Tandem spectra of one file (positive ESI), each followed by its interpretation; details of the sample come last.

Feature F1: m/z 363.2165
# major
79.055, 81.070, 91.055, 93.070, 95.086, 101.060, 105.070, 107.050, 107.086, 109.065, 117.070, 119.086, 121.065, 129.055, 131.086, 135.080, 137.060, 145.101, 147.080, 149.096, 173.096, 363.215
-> C21H31O5+; most likely C21H30O5 as [M+H]+. No structure assigned. tR 535 s.
Peak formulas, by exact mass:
- m/z 363.215 C21H31O5+ (precursor)
- m/z 173.096 C12H13O+
- m/z 149.096 C10H13O+
- m/z 147.080 C10H11O+
- m/z 145.101 C11H13+
- m/z 137.060 C8H9O2+
- m/z 135.080 C9H11O+
- m/z 131.086 C10H11+
- m/z 129.055 C6H9O3+
- m/z 121.065 C8H9O+
- m/z 119.086 C9H11+
- m/z 117.070 C9H9+
- m/z 109.065 C7H9O+
- m/z 107.086 C8H11+
- m/z 107.050 C7H7O+
- m/z 105.070 C8H9+
- m/z 101.060 C5H9O2+
- m/z 95.086 C7H11+
- m/z 93.070 C7H9+
- m/z 91.055 C7H7+
- m/z 81.070 C6H9+
- m/z 79.055 C6H7+

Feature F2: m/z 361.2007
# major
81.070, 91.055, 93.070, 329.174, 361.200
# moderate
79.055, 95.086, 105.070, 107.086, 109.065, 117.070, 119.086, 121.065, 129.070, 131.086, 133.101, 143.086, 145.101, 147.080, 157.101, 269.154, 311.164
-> The ion is C21H29O5+. tR 535 s.
Peak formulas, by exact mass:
- m/z 361.200 C21H29O5+ (precursor)
- m/z 329.174 C20H25O4+ (loss of CH4O)
- m/z 311.164 C20H23O3+ (loss of CH6O2)
- m/z 269.154 C18H21O2+ (loss of C3H8O3)
- m/z 157.101 C12H13+
- m/z 147.080 C10H11O+
- m/z 145.101 C11H13+
- m/z 143.086 C11H11+
- m/z 133.101 C10H13+
- m/z 131.086 C10H11+
- m/z 129.070 C10H9+
- m/z 121.065 C8H9O+
- m/z 119.086 C9H11+
- m/z 117.070 C9H9+
- m/z 109.065 C7H9O+
- m/z 107.086 C8H11+
- m/z 105.070 C8H9+
- m/z 95.086 C7H11+
- m/z 93.070 C7H9+
- m/z 91.055 C7H7+
- m/z 81.070 C6H9+
- m/z 79.055 C6H7+

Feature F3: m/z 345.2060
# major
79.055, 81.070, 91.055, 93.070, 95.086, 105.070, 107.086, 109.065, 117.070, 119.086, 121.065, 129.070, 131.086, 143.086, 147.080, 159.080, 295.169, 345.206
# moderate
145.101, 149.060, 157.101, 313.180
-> The ion is C21H29O4+. tR 535 s.
Peak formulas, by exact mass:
- m/z 345.206 C21H29O4+ (precursor)
- m/z 313.180 C20H25O3+ (loss of CH4O)
- m/z 159.080 C11H11O+
- m/z 157.101 C12H13+
- m/z 149.060 C9H9O2+
- m/z 147.080 C10H11O+
- m/z 145.101 C11H13+
- m/z 143.086 C11H11+
- m/z 131.086 C10H11+
- m/z 129.070 C10H9+
- m/z 121.065 C8H9O+
- m/z 119.086 C9H11+
- m/z 117.070 C9H9+
- m/z 109.065 C7H9O+
- m/z 107.086 C8H11+
- m/z 105.070 C8H9+
- m/z 95.086 C7H11+
- m/z 93.070 C7H9+
- m/z 91.055 C7H7+
- m/z 81.070 C6H9+
- m/z 79.055 C6H7+

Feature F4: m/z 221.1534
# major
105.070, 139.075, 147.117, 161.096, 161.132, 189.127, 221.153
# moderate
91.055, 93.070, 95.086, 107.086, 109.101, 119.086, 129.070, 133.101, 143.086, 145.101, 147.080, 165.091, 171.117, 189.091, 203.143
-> The ion is C14H21O2+. tR 536 s.
Peak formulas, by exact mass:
- m/z 221.153 C14H21O2+ (precursor)
- m/z 203.143 C14H19O+ (loss of H2O)
- m/z 189.127 C13H17O+ (loss of CH4O)
- m/z 171.117 C13H15+ (loss of CH6O2)
- m/z 165.091 C10H13O2+ (loss of C4H8)
- m/z 161.132 C12H17+ (loss of C2H4O2)
- m/z 161.096 C11H13O+ (loss of C3H8O)
- m/z 147.117 C11H15+ (loss of C3H6O2)
- m/z 147.080 C10H11O+ (loss of C4H10O)
- m/z 145.101 C11H13+ (loss of C3H8O2)
- m/z 143.086 C11H11+ (loss of C3H10O2)
- m/z 139.075 C8H11O2+ (loss of C6H10)
- m/z 133.101 C10H13+ (loss of C4H8O2)
- m/z 119.086 C9H11+
- m/z 109.101 C8H13+
- m/z 107.086 C8H11+
- m/z 105.070 C8H9+
- m/z 95.086 C7H11+
- m/z 93.070 C7H9+
- m/z 91.055 C7H7+

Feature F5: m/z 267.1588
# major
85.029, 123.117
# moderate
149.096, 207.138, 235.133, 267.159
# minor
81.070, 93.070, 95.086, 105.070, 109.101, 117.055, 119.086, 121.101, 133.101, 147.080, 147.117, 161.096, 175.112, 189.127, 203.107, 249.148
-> The ion is C15H23O4+. tR 536 s.
Peak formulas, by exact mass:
- m/z 267.159 C15H23O4+ (precursor)
- m/z 249.148 C15H21O3+ (loss of H2O)
- m/z 235.133 C14H19O3+ (loss of CH4O)
- m/z 207.138 C13H19O2+ (loss of C2H4O2)
- m/z 203.107 C13H15O2+ (loss of C2H8O2)
- m/z 189.127 C13H17O+ (loss of C2H6O3)
- m/z 175.112 C12H15O+ (loss of C3H8O3)
- m/z 161.096 C11H13O+
- m/z 149.096 C10H13O+
- m/z 147.117 C11H15+
- m/z 147.080 C10H11O+
- m/z 133.101 C10H13+
- m/z 123.117 C9H15+
- m/z 121.101 C9H13+
- m/z 119.086 C9H11+
- m/z 117.055 C5H9O3+
- m/z 109.101 C8H13+
- m/z 105.070 C8H9+
- m/z 95.086 C7H11+
- m/z 93.070 C7H9+
- m/z 85.029 C4H5O2+
- m/z 81.070 C6H9+

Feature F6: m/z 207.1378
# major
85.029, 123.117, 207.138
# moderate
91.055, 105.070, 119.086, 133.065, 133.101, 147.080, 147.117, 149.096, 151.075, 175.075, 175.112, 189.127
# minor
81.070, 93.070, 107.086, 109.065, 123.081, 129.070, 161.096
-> The ion is C13H19O2+. tR 536 s.
Peak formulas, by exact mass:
- m/z 207.138 C13H19O2+ (precursor)
- m/z 189.127 C13H17O+ (loss of H2O)
- m/z 175.112 C12H15O+ (loss of CH4O)
- m/z 161.096 C11H13O+ (loss of C2H6O)
- m/z 151.075 C9H11O2+ (loss of C4H8)
- m/z 149.096 C10H13O+ (loss of C3H6O)
- m/z 147.117 C11H15+ (loss of C2H4O2)
- m/z 147.080 C10H11O+ (loss of C3H8O)
- m/z 133.101 C10H13+ (loss of C3H6O2)
- m/z 133.065 C9H9O+ (loss of C4H10O)
- m/z 129.070 C10H9+ (loss of C3H10O2)
- m/z 123.117 C9H15+ (loss of C4H4O2)
- m/z 123.081 C8H11O+ (loss of C5H8O)
- m/z 119.086 C9H11+ (loss of C4H8O2)
- m/z 109.065 C7H9O+ (loss of C6H10O)
- m/z 107.086 C8H11+
- m/z 105.070 C8H9+
- m/z 93.070 C7H9+
- m/z 91.055 C7H7+
- m/z 85.029 C4H5O2+
- m/z 81.070 C6H9+

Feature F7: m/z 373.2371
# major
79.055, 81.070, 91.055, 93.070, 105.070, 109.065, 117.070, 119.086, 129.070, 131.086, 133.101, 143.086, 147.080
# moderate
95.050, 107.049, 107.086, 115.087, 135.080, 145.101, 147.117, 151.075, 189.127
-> C23H33O4+; most likely C23H32O4 as [M+H]+. No structure assigned. tR 536 s.
Peak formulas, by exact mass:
- m/z 189.127 C13H17O+
- m/z 151.075 C9H11O2+
- m/z 147.117 C11H15+
- m/z 147.080 C10H11O+
- m/z 145.101 C11H13+
- m/z 143.086 C11H11+
- m/z 135.080 C9H11O+
- m/z 133.101 C10H13+
- m/z 131.086 C10H11+
- m/z 129.070 C10H9+
- m/z 119.086 C9H11+
- m/z 117.070 C9H9+
- m/z 109.065 C7H9O+
- m/z 107.086 C8H11+
- m/z 107.049 C7H7O+
- m/z 105.070 C8H9+
- m/z 95.050 C6H7O+
- m/z 93.070 C7H9+
- m/z 91.055 C7H7+
- m/z 81.070 C6H9+
- m/z 79.055 C6H7+
Possible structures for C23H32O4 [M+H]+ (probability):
- Prorenoate, CC12CCC(=O)C=C1C1CC1C1C2CCC2(C)C1CCC2(O)CCC(=O)O (16%)
- CCC=CCC(O)C=CC=CCC=CC=CC(C=O)CC=CCCOC=O (6%)
- other (78%)

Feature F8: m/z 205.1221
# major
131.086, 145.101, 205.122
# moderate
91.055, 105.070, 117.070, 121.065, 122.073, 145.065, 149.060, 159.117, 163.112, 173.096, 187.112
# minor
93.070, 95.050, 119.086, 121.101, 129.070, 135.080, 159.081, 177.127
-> The ion is C13H17O2+. tR 537 s.
Peak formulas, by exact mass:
- m/z 205.122 C13H17O2+ (precursor)
- m/z 187.112 C13H15O+ (loss of H2O)
- m/z 177.127 C12H17O+ (loss of CO)
- m/z 173.096 C12H13O+ (loss of CH4O)
- m/z 163.112 C11H15O+ (loss of C2H2O)
- m/z 159.117 C12H15+ (loss of CH2O2)
- m/z 159.081 C11H11O+ (loss of C2H6O)
- m/z 149.060 C9H9O2+ (loss of C4H8)
- m/z 145.101 C11H13+ (loss of C2H4O2)
- m/z 145.065 C10H9O+ (loss of C3H8O)
- m/z 135.080 C9H11O+ (loss of C4H6O)
- m/z 131.086 C10H11+ (loss of C3H6O2)
- m/z 129.070 C10H9+ (loss of C3H8O2)
- m/z 122.073 C8H10O+•
- m/z 121.101 C9H13+ (loss of C4H4O2)
- m/z 121.065 C8H9O+ (loss of C5H8O)
- m/z 119.086 C9H11+ (loss of C4H6O2)
- m/z 117.070 C9H9+ (loss of C4H8O2)
- m/z 105.070 C8H9+
- m/z 95.050 C6H7O+
- m/z 93.070 C7H9+
- m/z 91.055 C7H7+

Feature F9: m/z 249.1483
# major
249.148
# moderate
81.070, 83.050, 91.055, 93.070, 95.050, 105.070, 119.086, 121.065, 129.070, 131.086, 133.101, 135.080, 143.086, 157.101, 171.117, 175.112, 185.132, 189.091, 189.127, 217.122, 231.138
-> The ion is C15H21O3+. tR 537 s.
Peak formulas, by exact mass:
- m/z 249.148 C15H21O3+ (precursor)
- m/z 231.138 C15H19O2+ (loss of H2O)
- m/z 217.122 C14H17O2+ (loss of CH4O)
- m/z 189.127 C13H17O+ (loss of C2H4O2)
- m/z 189.091 C12H13O2+ (loss of C3H8O)
- m/z 185.132 C14H17+ (loss of CH2O2 + H2O)
- m/z 175.112 C12H15O+ (loss of C3H6O2)
- m/z 171.117 C13H15+ (loss of C2H6O3)
- m/z 157.101 C12H13+ (loss of C3H8O3)
- m/z 143.086 C11H11+
- m/z 135.080 C9H11O+
- m/z 133.101 C10H13+
- m/z 131.086 C10H11+
- m/z 129.070 C10H9+
- m/z 121.065 C8H9O+
- m/z 119.086 C9H11+
- m/z 105.070 C8H9+
- m/z 95.050 C6H7O+
- m/z 93.070 C7H9+
- m/z 91.055 C7H7+
- m/z 83.050 C5H7O+
- m/z 81.070 C6H9+

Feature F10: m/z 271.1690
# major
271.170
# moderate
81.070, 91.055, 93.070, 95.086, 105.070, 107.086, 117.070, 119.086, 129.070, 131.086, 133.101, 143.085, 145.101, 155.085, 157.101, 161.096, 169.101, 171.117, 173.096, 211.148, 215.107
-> The ion is C18H23O2+. tR 537 s.
Peak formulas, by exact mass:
- m/z 271.170 C18H23O2+ (precursor)
- m/z 215.107 C14H15O2+ (loss of C4H8)
- m/z 211.148 C16H19+ (loss of C2H4O2)
- m/z 173.096 C12H13O+ (loss of C6H10O)
- m/z 171.117 C13H15+
- m/z 169.101 C13H13+
- m/z 161.096 C11H13O+
- m/z 157.101 C12H13+
- m/z 155.085 C12H11+
- m/z 145.101 C11H13+
- m/z 143.085 C11H11+
- m/z 133.101 C10H13+
- m/z 131.086 C10H11+
- m/z 129.070 C10H9+
- m/z 119.086 C9H11+
- m/z 117.070 C9H9+
- m/z 107.086 C8H11+
- m/z 105.070 C8H9+
- m/z 95.086 C7H11+
- m/z 93.070 C7H9+
- m/z 91.055 C7H7+
- m/z 81.070 C6H9+

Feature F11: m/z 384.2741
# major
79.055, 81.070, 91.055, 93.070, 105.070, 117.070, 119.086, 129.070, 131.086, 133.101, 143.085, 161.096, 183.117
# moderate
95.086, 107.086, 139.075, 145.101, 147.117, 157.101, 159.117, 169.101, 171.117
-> The ion is C21H38NO5+. tR 538 s.
Peak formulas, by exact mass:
- m/z 183.117 C14H15+
- m/z 171.117 C13H15+
- m/z 169.101 C13H13+
- m/z 161.096 C11H13O+
- m/z 159.117 C12H15+
- m/z 157.101 C12H13+
- m/z 147.117 C11H15+
- m/z 145.101 C11H13+
- m/z 143.085 C11H11+
- m/z 139.075 C8H11O2+
- m/z 133.101 C10H13+
- m/z 131.086 C10H11+
- m/z 129.070 C10H9+
- m/z 119.086 C9H11+
- m/z 117.070 C9H9+
- m/z 107.086 C8H11+
- m/z 105.070 C8H9+
- m/z 95.086 C7H11+
- m/z 93.070 C7H9+
- m/z 91.055 C7H7+
- m/z 81.070 C6H9+
- m/z 79.055 C6H7+

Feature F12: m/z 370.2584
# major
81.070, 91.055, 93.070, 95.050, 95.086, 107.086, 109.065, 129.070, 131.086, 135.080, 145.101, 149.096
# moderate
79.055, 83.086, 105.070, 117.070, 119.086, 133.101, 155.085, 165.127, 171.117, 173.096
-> The ion is C20H36NO5+. tR 538 s.
Peak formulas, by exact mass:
- m/z 173.096 C12H13O+
- m/z 171.117 C13H15+
- m/z 165.127 C11H17O+
- m/z 155.085 C12H11+
- m/z 149.096 C10H13O+
- m/z 145.101 C11H13+
- m/z 135.080 C9H11O+
- m/z 133.101 C10H13+
- m/z 131.086 C10H11+
- m/z 129.070 C10H9+
- m/z 119.086 C9H11+
- m/z 117.070 C9H9+
- m/z 109.065 C7H9O+
- m/z 107.086 C8H11+
- m/z 105.070 C8H9+
- m/z 95.086 C7H11+
- m/z 95.050 C6H7O+
- m/z 93.070 C7H9+
- m/z 91.055 C7H7+
- m/z 83.086 C6H11+
- m/z 81.070 C6H9+
- m/z 79.055 C6H7+

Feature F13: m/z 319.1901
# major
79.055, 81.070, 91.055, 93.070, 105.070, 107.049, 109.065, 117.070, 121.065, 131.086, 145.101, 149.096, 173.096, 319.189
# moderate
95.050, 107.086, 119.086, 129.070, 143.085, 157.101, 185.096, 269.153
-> The ion is C19H27O4+. tR 538 s.
Peak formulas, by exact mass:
- m/z 319.189 C19H27O4+ (precursor)
- m/z 269.153 C18H21O2+ (loss of CH6O2)
- m/z 185.096 C13H13O+
- m/z 173.096 C12H13O+
- m/z 157.101 C12H13+
- m/z 149.096 C10H13O+
- m/z 145.101 C11H13+
- m/z 143.085 C11H11+
- m/z 131.086 C10H11+
- m/z 129.070 C10H9+
- m/z 121.065 C8H9O+
- m/z 119.086 C9H11+
- m/z 117.070 C9H9+
- m/z 109.065 C7H9O+
- m/z 107.086 C8H11+
- m/z 107.049 C7H7O+
- m/z 105.070 C8H9+
- m/z 95.050 C6H7O+
- m/z 93.070 C7H9+
- m/z 91.055 C7H7+
- m/z 81.070 C6H9+
- m/z 79.055 C6H7+

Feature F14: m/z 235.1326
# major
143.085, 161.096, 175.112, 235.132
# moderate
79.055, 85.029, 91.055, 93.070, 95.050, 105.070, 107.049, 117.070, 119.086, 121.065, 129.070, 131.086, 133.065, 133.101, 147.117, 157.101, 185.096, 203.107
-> The ion is C14H19O3+. tR 538 s.
Peak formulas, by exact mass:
- m/z 235.132 C14H19O3+ (precursor)
- m/z 203.107 C13H15O2+ (loss of CH4O)
- m/z 185.096 C13H13O+ (loss of CH6O2)
- m/z 175.112 C12H15O+ (loss of C2H4O2)
- m/z 161.096 C11H13O+ (loss of C3H6O2)
- m/z 157.101 C12H13+ (loss of C2H6O3)
- m/z 147.117 C11H15+ (loss of C3H4O3)
- m/z 143.085 C11H11+ (loss of C3H8O3)
- m/z 133.101 C10H13+
- m/z 133.065 C9H9O+
- m/z 131.086 C10H11+
- m/z 129.070 C10H9+
- m/z 121.065 C8H9O+
- m/z 119.086 C9H11+
- m/z 117.070 C9H9+
- m/z 107.049 C7H7O+
- m/z 105.070 C8H9+
- m/z 95.050 C6H7O+
- m/z 93.070 C7H9+
- m/z 91.055 C7H7+
- m/z 85.029 C4H5O2+
- m/z 79.055 C6H7+

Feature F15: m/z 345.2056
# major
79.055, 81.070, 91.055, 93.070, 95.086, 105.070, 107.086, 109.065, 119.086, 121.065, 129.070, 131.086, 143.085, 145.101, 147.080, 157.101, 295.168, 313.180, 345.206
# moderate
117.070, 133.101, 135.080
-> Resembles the [M+H]+ spectrum of 9-hydroxy-1,4a-dimethyl-7-propan-2-yl-2,3,4,9,10,10a-hexahydrophenanthrene-1-carboxylic acid (CC(C)c1ccc2c(c1)C(O)CC1C(C)(C(=O)O)CCCC21C, m/z 317.2111); the precursor differs by +CO. So [M+H]+ of C21H28O4. The scaffold is a hypothesis. tR 541 s.
Peak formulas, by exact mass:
- m/z 345.206 C21H29O4+ (precursor)
- m/z 157.101 C12H13+
- m/z 147.080 C10H11O+
- m/z 145.101 C11H13+
- m/z 143.085 C11H11+
- m/z 135.080 C9H11O+
- m/z 133.101 C10H13+
- m/z 131.086 C10H11+
- m/z 129.070 C10H9+
- m/z 121.065 C8H9O+
- m/z 119.086 C9H11+
- m/z 117.070 C9H9+
- m/z 109.065 C7H9O+
- m/z 107.086 C8H11+
- m/z 105.070 C8H9+
- m/z 95.086 C7H11+
- m/z 93.070 C7H9+
- m/z 91.055 C7H7+
- m/z 81.070 C6H9+
- m/z 79.055 C6H7+

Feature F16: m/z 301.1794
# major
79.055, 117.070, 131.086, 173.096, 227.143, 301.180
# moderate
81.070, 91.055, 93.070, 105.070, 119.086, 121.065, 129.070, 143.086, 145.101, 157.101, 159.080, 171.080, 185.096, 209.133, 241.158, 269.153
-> The ion is C19H25O3+. tR 542 s.
Peak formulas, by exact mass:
- m/z 301.180 C19H25O3+ (precursor)
- m/z 269.153 C18H21O2+ (loss of CH4O)
- m/z 241.158 C17H21O+ (loss of C2H4O2)
- m/z 227.143 C16H19O+ (loss of C3H6O2)
- m/z 209.133 C16H17+ (loss of C3H8O3)
- m/z 185.096 C13H13O+
- m/z 173.096 C12H13O+
- m/z 171.080 C12H11O+
- m/z 159.080 C11H11O+
- m/z 157.101 C12H13+
- m/z 145.101 C11H13+
- m/z 143.086 C11H11+
- m/z 131.086 C10H11+
- m/z 129.070 C10H9+
- m/z 121.065 C8H9O+
- m/z 119.086 C9H11+
- m/z 117.070 C9H9+
- m/z 105.070 C8H9+
- m/z 93.070 C7H9+
- m/z 91.055 C7H7+
- m/z 81.070 C6H9+
- m/z 79.055 C6H7+

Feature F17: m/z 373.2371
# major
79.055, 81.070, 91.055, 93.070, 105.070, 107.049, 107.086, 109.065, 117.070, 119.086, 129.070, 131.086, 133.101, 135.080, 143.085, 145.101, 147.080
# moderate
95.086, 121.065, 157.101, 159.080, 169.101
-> C23H32O4, [M+H]+: Prorenoate or an isomer (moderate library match). CC12CCC(=O)C=C1C1CC1C1C2CCC2(C)C1CCC2(O)CCC(=O)O. tR 542 s.
Peak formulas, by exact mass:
- m/z 169.101 C13H13+
- m/z 157.101 C12H13+
- m/z 147.080 C10H11O+
- m/z 145.101 C11H13+
- m/z 143.085 C11H11+
- m/z 135.080 C9H11O+
- m/z 133.101 C10H13+
- m/z 131.086 C10H11+
- m/z 129.070 C10H9+
- m/z 121.065 C8H9O+
- m/z 119.086 C9H11+
- m/z 117.070 C9H9+
- m/z 109.065 C7H9O+
- m/z 107.086 C8H11+
- m/z 107.049 C7H7O+
- m/z 105.070 C8H9+
- m/z 95.086 C7H11+
- m/z 93.070 C7H9+
- m/z 91.055 C7H7+
- m/z 81.070 C6H9+
- m/z 79.055 C6H7+

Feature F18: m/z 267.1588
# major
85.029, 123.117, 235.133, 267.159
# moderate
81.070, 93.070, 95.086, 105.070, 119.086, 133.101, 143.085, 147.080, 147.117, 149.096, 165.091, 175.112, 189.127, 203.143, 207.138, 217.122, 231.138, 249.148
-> The ion is C15H23O4+. tR 543 s.
Peak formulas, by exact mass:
- m/z 267.159 C15H23O4+ (precursor)
- m/z 249.148 C15H21O3+ (loss of H2O)
- m/z 235.133 C14H19O3+ (loss of CH4O)
- m/z 231.138 C15H19O2+ (loss of 2 H2O)
- m/z 217.122 C14H17O2+ (loss of CH6O2)
- m/z 207.138 C13H19O2+ (loss of C2H4O2)
- m/z 203.143 C14H19O+ (loss of CH2O2 + H2O)
- m/z 189.127 C13H17O+ (loss of C2H6O3)
- m/z 175.112 C12H15O+ (loss of C3H8O3)
- m/z 165.091 C10H13O2+
- m/z 149.096 C10H13O+
- m/z 147.117 C11H15+
- m/z 147.080 C10H11O+
- m/z 143.085 C11H11+
- m/z 133.101 C10H13+
- m/z 123.117 C9H15+
- m/z 119.086 C9H11+
- m/z 105.070 C8H9+
- m/z 95.086 C7H11+
- m/z 93.070 C7H9+
- m/z 85.029 C4H5O2+
- m/z 81.070 C6H9+

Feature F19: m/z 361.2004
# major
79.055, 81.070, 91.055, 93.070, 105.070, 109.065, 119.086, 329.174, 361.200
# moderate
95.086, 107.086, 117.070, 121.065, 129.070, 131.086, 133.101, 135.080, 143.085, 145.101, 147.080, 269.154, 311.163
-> The ion is C21H29O5+. tR 543 s.
Peak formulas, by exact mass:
- m/z 361.200 C21H29O5+ (precursor)
- m/z 269.154 C18H21O2+ (loss of C3H8O3)
- m/z 147.080 C10H11O+
- m/z 145.101 C11H13+
- m/z 143.085 C11H11+
- m/z 135.080 C9H11O+
- m/z 133.101 C10H13+
- m/z 131.086 C10H11+
- m/z 129.070 C10H9+
- m/z 121.065 C8H9O+
- m/z 119.086 C9H11+
- m/z 117.070 C9H9+
- m/z 109.065 C7H9O+
- m/z 107.086 C8H11+
- m/z 105.070 C8H9+
- m/z 95.086 C7H11+
- m/z 93.070 C7H9+
- m/z 91.055 C7H7+
- m/z 81.070 C6H9+
- m/z 79.055 C6H7+

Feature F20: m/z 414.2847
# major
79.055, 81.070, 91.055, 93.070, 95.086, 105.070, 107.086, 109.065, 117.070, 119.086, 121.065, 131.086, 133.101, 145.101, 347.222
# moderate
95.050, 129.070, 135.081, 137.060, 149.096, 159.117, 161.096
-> C22H40NO6+; most likely C22H36O6 as [M+NH4]+. No structure assigned. tR 543 s.
Peak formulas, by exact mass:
- m/z 347.222 C21H31O4+ (loss of CH9NO2)
- m/z 161.096 C11H13O+
- m/z 159.117 C12H15+
- m/z 149.096 C10H13O+
- m/z 145.101 C11H13+
- m/z 137.060 C8H9O2+
- m/z 135.081 C9H11O+
- m/z 133.101 C10H13+
- m/z 131.086 C10H11+
- m/z 129.070 C10H9+
- m/z 121.065 C8H9O+
- m/z 119.086 C9H11+
- m/z 117.070 C9H9+
- m/z 109.065 C7H9O+
- m/z 107.086 C8H11+
- m/z 105.070 C8H9+
- m/z 95.086 C7H11+
- m/z 95.050 C6H7O+
- m/z 93.070 C7H9+
- m/z 91.055 C7H7+
- m/z 81.070 C6H9+
- m/z 79.055 C6H7+

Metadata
Source given for the study: environmental samples
Instrument: Q Exactive
Method: IODA acquisition, positive mode
Material: seawater dissolved organic matter
Project: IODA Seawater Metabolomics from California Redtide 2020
